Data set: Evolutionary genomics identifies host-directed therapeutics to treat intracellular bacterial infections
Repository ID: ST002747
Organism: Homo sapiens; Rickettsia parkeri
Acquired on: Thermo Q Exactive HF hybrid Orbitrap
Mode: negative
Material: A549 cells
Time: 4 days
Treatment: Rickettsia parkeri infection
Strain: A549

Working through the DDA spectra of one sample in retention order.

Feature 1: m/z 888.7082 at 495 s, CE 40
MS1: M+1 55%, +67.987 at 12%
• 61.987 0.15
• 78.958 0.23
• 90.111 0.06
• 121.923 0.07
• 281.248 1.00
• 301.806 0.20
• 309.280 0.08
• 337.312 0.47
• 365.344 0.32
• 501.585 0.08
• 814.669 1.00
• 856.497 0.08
Ion formula C50H99NO9P-; adduct and structure open. Likely class: Glycerophospholipids. Confidence 0.97.
Assigned peaks: m/z 78.958 O3P-; m/z 281.248 C18H33O2-; m/z 309.280 C20H37O2-; m/z 814.669 C47H93NO7P- loss of C3H6O2

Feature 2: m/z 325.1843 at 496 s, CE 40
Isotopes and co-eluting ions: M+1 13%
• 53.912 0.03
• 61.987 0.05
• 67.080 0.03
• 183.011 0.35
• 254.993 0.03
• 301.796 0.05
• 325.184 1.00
Ion formula C18H29O3S-; adduct and structure open. Likely class: Benzene and substituted derivatives. Confidence 0.94.
Assigned peaks: m/z 183.011 C8H7O3S-; m/z 325.184 C18H29O3S- (precursor)

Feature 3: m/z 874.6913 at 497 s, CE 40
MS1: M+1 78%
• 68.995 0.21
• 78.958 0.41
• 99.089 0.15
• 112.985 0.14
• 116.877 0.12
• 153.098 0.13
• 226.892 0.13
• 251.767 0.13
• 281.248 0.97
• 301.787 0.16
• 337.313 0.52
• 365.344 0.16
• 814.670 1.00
Ion formula C49H97NO9P-; adduct and structure open. Likely class: Glycerophospholipids. Confidence 0.94.
Assigned peaks: m/z 78.958 O3P-; m/z 281.248 C18H33O2-; m/z 814.670 C47H93NO7P- loss of C2H4O2

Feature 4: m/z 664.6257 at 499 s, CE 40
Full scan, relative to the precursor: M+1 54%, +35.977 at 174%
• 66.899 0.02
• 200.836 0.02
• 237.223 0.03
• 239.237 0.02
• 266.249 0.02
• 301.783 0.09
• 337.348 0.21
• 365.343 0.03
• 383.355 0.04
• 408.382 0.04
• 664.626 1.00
Ion C42H82NO4-, likely [M-H]- of C42H83NO4; structure open. Confidence 0.95.
Assigned peaks: m/z 237.223 C16H29O-; m/z 239.237 C16H31O-; m/z 266.249 C17H32NO-; m/z 337.348 C23H45O-; m/z 365.343 C24H45O2-; m/z 664.626 C42H82NO4- (precursor)

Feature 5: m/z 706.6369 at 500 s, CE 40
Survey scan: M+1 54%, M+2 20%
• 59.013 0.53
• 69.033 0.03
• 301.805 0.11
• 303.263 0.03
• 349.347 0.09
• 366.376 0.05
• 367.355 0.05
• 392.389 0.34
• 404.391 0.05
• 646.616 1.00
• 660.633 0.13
Ion formula C44H84NO5-; adduct and structure open. This ion alone may not settle the call. Confidence 0.95.
Assigned peaks: m/z 349.347 C24H45O-; m/z 392.389 C26H50NO-; m/z 646.616 C42H80NO3- loss of C2H4O2

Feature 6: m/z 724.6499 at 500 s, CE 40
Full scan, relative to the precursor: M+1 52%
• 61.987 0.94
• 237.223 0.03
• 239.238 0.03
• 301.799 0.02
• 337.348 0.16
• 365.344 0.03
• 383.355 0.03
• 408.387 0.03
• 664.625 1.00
Ion formula C44H86NO6-; adduct and structure open. Confidence 0.97.
Assigned peaks: m/z 337.348 C23H45O-; m/z 664.625 C42H82NO4- loss of C2H4O2

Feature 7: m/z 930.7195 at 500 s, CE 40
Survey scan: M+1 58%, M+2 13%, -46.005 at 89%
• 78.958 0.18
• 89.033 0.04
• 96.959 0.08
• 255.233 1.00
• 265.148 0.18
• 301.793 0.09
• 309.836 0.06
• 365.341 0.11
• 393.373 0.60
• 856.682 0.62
Level 3: PC 16:0_26:1 | C50H98NO8P | [M+CH3COO]-.
Assigned peaks: m/z 78.958 O3P-; m/z 255.233 C16H31O2-; m/z 365.341 C24H45O2-; m/z 393.373 C26H49O2-; m/z 856.682 C49H95NO8P- loss of C3H6O2

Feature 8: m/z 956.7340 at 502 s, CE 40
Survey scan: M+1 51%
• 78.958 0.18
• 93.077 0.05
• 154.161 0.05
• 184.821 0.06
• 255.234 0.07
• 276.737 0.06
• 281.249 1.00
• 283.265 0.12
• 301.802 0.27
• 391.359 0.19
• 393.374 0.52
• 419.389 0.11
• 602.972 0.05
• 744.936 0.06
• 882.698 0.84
Head-group and chain ions give phosphatidylcholine: PC 18:1_26:1, C52H100NO8P, [M+CH3COO]-.
Assigned peaks: m/z 78.958 O3P-; m/z 281.249 C18H33O2-; m/z 393.374 C26H49O2-; m/z 419.389 C28H51O2-

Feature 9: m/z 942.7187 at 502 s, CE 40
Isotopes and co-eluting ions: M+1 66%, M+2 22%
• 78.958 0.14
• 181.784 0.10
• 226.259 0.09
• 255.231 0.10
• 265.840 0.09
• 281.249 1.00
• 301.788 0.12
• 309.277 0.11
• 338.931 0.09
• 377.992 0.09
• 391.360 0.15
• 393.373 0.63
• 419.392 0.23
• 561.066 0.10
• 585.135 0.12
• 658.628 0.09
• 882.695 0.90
phosphatidylcholine; PC 18:1_26:1; C52H100NO8P; [M+HCOO]-.
Assigned peaks: m/z 78.958 O3P-; m/z 281.249 C18H33O2-; m/z 393.373 C26H49O2-; m/z 658.628 C40H85NO3P-; m/z 882.695 C51H97NO8P- loss of C2H4O2

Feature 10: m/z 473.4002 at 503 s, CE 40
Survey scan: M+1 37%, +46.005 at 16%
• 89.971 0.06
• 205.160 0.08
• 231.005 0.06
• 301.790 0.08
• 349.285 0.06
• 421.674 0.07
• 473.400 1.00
Unassigned.

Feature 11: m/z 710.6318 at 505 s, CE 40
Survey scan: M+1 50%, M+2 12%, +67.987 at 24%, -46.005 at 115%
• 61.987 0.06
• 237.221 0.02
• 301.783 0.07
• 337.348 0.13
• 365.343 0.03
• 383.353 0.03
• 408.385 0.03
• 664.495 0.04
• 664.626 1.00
Ion formula C43H84NO6-; adduct and structure open. Likely class: Organooxygen compounds. Confidence 0.97.
Assigned peaks: m/z 337.348 C23H45O-; m/z 664.626 C42H82NO4- loss of CH2O2

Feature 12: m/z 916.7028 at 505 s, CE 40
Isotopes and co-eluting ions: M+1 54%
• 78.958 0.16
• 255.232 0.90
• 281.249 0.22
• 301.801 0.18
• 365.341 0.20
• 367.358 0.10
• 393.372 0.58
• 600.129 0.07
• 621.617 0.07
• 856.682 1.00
[M+HCOO]- of PC 16:0_26:1, C50H98NO8P (rule-based lipid annotation).
Assigned peaks: m/z 255.232 C16H31O2-; m/z 281.249 C18H33O2-; m/z 365.341 C24H45O2-; m/z 367.358 C24H47O2-; m/z 393.372 C26H49O2-; m/z 621.617 C41H81O3-

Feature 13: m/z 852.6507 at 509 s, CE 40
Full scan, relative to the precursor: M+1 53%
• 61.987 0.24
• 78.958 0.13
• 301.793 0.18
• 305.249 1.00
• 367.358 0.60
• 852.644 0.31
Ion formula C49H91NO8P-; adduct and structure open. Likely class: Glycerophospholipids. Confidence 0.95.
Assigned peaks: m/z 305.249 C20H33O2-; m/z 367.358 C24H47O2-; m/z 852.644 C49H91NO8P- (precursor)

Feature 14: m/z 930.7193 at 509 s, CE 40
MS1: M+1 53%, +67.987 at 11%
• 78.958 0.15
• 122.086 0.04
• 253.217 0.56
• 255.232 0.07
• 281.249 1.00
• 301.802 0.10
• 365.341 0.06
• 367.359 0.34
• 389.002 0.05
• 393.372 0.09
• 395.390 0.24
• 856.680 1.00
Fragments are those of a phosphatidylcholine. Mass fits PC 42:1, C50H98NO8P, as [M+CH3COO]-. Sum composition; the individual chains are not resolved.
Assigned peaks: m/z 253.217 C16H29O2-; m/z 255.232 C16H31O2-; m/z 281.249 C18H33O2-; m/z 365.341 C24H45O2-; m/z 367.359 C24H47O2-; m/z 856.680 C49H95NO8P- loss of C3H6O2

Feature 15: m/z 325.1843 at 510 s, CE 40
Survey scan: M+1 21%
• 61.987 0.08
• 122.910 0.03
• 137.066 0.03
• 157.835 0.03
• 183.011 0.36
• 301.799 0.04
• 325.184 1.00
Ion formula C18H29O3S-; adduct and structure open. Likely class: Benzene and substituted derivatives. Confidence 0.94.
Assigned peaks: m/z 183.011 C8H7O3S-; m/z 325.184 C18H29O3S- (precursor)

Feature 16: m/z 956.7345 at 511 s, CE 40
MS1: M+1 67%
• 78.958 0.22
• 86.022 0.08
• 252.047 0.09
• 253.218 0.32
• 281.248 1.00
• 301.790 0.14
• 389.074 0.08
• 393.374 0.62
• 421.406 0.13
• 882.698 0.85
PC 18:1_26:1, C52H100NO8P, [M+CH3COO]-; phosphatidylcholine by its class-specific fragments.
Assigned peaks: m/z 253.218 C16H29O2-; m/z 281.248 C18H33O2-; m/z 393.374 C26H49O2-

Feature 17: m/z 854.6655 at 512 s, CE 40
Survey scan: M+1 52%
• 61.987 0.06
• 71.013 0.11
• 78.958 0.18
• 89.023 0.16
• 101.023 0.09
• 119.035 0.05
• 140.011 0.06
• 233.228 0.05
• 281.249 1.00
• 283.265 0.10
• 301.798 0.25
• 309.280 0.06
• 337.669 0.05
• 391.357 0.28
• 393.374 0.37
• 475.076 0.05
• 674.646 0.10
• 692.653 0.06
[M-H]- of PE 18:1_26:1, C49H94NO8P (rule-based lipid annotation).
Assigned peaks: m/z 89.023 C3H5O3-; m/z 101.023 C4H5O3-; m/z 119.035 C4H7O4-; m/z 140.011 C2H7NO4P-; m/z 281.249 C18H33O2-; m/z 309.280 C20H37O2-; m/z 391.357 C26H47O2-; m/z 393.374 C26H49O2-; m/z 674.646 C44H84NO3-; m/z 692.653 C44H86NO4-

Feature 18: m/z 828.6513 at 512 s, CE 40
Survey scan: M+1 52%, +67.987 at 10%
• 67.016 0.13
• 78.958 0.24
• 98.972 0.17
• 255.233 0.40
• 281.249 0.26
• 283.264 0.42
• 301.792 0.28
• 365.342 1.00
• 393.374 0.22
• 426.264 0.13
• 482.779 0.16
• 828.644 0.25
Ion C47H91NO8P-, likely [M-H]- of C47H92NO8P; structure open. Likely class: Glycerophospholipids. Confidence 0.93.
Assigned peaks: m/z 255.233 C16H31O2-; m/z 281.249 C18H33O2-; m/z 283.264 C18H35O2-; m/z 365.342 C24H45O2-; m/z 393.374 C26H49O2-; m/z 426.264 C26H36NO4-; m/z 828.644 C47H91NO8P- (precursor)

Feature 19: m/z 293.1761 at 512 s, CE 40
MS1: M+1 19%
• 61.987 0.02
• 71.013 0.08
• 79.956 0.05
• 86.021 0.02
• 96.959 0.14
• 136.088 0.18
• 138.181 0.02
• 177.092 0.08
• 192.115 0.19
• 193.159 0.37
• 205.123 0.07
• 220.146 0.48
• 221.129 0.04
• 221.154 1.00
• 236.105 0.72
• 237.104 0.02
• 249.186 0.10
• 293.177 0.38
The ion is best explained as C17H25O4-.
Assigned peaks: m/z 71.013 C3H3O2-; m/z 136.088 C9H12O-•; m/z 177.092 C11H13O2-; m/z 192.115 C12H16O2-•; m/z 193.159 C13H21O-; m/z 205.123 C13H17O2- loss of C4H8O2; m/z 220.146 C14H20O2-•; m/z 221.154 C14H21O2- loss of C3H4O2; m/z 236.105 C13H16O4-•; m/z 249.186 C16H25O2- loss of CO2; m/z 293.177 C17H25O4- (precursor)

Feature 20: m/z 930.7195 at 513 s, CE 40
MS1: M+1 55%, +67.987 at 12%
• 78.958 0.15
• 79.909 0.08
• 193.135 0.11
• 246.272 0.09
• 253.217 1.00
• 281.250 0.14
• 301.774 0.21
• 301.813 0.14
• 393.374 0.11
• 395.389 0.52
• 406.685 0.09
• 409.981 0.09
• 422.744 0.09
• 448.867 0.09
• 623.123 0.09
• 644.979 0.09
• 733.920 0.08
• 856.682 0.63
[M+CH3COO]- of PC 16:1_26:0, C50H98NO8P (rule-based lipid annotation). Chain lengths come from the fragments; sn-positions and double-bond positions are open.
Assigned peaks: m/z 253.217 C16H29O2-; m/z 393.374 C26H49O2-; m/z 395.389 C26H51O2-
